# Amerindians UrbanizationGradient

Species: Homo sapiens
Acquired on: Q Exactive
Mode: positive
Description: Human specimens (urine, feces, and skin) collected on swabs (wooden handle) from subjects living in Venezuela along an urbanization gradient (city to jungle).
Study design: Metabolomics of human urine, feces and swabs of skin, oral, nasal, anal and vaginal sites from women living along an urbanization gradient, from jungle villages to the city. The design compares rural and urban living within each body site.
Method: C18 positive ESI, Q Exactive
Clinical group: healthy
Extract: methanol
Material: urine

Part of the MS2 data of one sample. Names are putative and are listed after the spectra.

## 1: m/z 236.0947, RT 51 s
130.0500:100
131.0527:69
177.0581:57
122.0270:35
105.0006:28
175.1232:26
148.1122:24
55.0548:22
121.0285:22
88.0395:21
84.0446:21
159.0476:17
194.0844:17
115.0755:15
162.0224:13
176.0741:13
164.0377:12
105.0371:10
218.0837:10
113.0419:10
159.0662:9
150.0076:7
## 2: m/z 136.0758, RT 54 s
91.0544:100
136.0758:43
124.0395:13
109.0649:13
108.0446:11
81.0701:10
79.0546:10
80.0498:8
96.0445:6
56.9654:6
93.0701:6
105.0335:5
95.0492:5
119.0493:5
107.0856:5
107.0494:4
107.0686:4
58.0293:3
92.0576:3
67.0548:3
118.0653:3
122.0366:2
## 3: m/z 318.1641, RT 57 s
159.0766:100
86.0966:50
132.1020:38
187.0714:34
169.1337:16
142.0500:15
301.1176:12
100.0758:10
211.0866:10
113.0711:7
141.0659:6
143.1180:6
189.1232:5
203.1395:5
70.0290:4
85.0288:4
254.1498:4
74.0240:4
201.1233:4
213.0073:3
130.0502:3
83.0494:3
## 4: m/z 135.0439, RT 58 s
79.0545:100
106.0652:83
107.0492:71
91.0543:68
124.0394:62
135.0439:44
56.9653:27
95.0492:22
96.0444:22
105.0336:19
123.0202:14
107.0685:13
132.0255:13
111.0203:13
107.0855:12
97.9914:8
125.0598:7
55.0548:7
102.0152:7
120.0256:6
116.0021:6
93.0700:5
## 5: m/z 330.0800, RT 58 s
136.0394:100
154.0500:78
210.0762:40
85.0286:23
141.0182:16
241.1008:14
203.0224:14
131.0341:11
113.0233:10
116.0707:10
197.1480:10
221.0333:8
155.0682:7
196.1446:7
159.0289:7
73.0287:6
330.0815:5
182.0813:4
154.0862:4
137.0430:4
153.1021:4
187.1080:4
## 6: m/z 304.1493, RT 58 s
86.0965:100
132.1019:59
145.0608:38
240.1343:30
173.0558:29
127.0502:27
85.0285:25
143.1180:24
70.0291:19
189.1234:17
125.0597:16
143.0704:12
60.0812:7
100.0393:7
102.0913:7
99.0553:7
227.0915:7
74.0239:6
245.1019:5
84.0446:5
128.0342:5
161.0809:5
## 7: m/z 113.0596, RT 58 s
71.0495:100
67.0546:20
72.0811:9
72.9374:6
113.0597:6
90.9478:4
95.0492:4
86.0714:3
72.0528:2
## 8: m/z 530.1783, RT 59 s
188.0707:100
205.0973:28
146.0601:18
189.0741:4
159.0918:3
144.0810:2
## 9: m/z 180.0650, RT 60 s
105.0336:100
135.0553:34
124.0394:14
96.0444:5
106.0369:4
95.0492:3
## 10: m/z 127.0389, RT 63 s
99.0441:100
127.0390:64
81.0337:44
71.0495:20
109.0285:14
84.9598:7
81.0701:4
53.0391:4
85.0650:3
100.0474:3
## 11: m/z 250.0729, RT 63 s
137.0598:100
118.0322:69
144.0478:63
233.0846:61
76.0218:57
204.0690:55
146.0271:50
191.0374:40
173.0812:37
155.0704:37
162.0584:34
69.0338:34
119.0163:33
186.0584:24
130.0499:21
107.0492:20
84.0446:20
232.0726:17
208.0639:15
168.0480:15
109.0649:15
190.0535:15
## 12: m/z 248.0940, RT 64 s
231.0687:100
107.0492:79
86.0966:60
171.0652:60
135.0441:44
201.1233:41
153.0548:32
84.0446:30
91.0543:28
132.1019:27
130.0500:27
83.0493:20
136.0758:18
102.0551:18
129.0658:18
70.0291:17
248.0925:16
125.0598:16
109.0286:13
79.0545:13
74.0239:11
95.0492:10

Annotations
1 (236.0947): C9H18NO4S+; most likely C9H17NO4S as [M+H]+. No structure assigned. Class: Carboxylic acids and derivatives.
Ranked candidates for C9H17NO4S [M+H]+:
- 0.12 2-acetamido-3-(4-hydroxybutan-2-ylsulfanyl)propanoic acid, CC(=O)NC(CSC(C)CCO)C(=O)O
- 0.05 CC(=O)NC(CSCC(C)CO)C(=O)O
- 0.83 something else
2 (136.0758): Assigned ions: 109.0649 C7H9O+, 91.0544 C7H7+. Ion formula C8H10NO+; adduct and structure open. Confidence 1.00.
3 (318.1641): Peaks explained: 159.0766 C6H11N2O3+, 86.0966 C5H12N+. C13H24N3O6+; most likely C13H23N3O6 as [M+H]+. No structure assigned. Confidence 0.94.
4 (135.0439): Ion formula C8H7O2+; adduct and structure open. Possibly formed in the source.
5 (330.0800): C13H16NO9+; most likely C13H15NO9 as [M+H]+. No structure assigned. Class: Organooxygen compounds.
6 (304.1493): Assigned ions: 240.1343 C11H18N3O3+, 145.0608 C5H9N2O3+, 132.1019 C6H14NO2+, 86.0965 C5H12N+. C12H22N3O6+; most likely C12H21N3O6 as [M+H]+. No structure assigned. Class: Polypeptides. Confidence 0.97.
Ranked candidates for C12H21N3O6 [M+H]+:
- 0.16 Asp-Gly-Leu, CC(C)CC(NC(=O)CNC(=O)C(N)CC(=O)O)C(=O)O
- 0.09 Asp-Gly-Ile, CCC(C)C(NC(=O)CNC(=O)C(N)CC(=O)O)C(=O)O
- 0.75 something else
7 (113.0596): Ion formula C6H9O2+; adduct and structure open. Possibly formed in the source.
8 (530.1783): Unassigned.
9 (180.0650): Assigned ions: 124.0394 C6H6NO2+, 105.0336 C7H5O+, 96.0444 C5H6NO+. Hippuric acid, O=C(O)CNC(=O)c1ccccc1; C9H9NO3, [M+H]+. No standard was run. Class: Benzene and substituted derivatives. Confidence 0.91.
Ranked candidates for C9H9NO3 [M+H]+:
- 0.91 Hippuric acid, O=C(O)CNC(=O)c1ccccc1
- 0.09 something else
10 (127.0389): Ion formula C6H7O3+; adduct and structure open.
11 (250.0729): C9H16NO5S+; most likely C9H15NO5S as [M+H]+. No structure assigned. Class: Carboxylic acids and derivatives.
Ranked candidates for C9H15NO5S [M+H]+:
- 0.15 CC(=O)NC(CSCC(C)C(=O)O)C(=O)O
- 0.10 3-[(2R)-2-acetamido-2-carboxyethyl]sulfanylbutanoic acid, CC(=O)NC(CSC(C)CC(=O)O)C(=O)O
- 0.75 something else
12 (248.0940): Ion formula C10H18NO4S+; adduct and structure open.
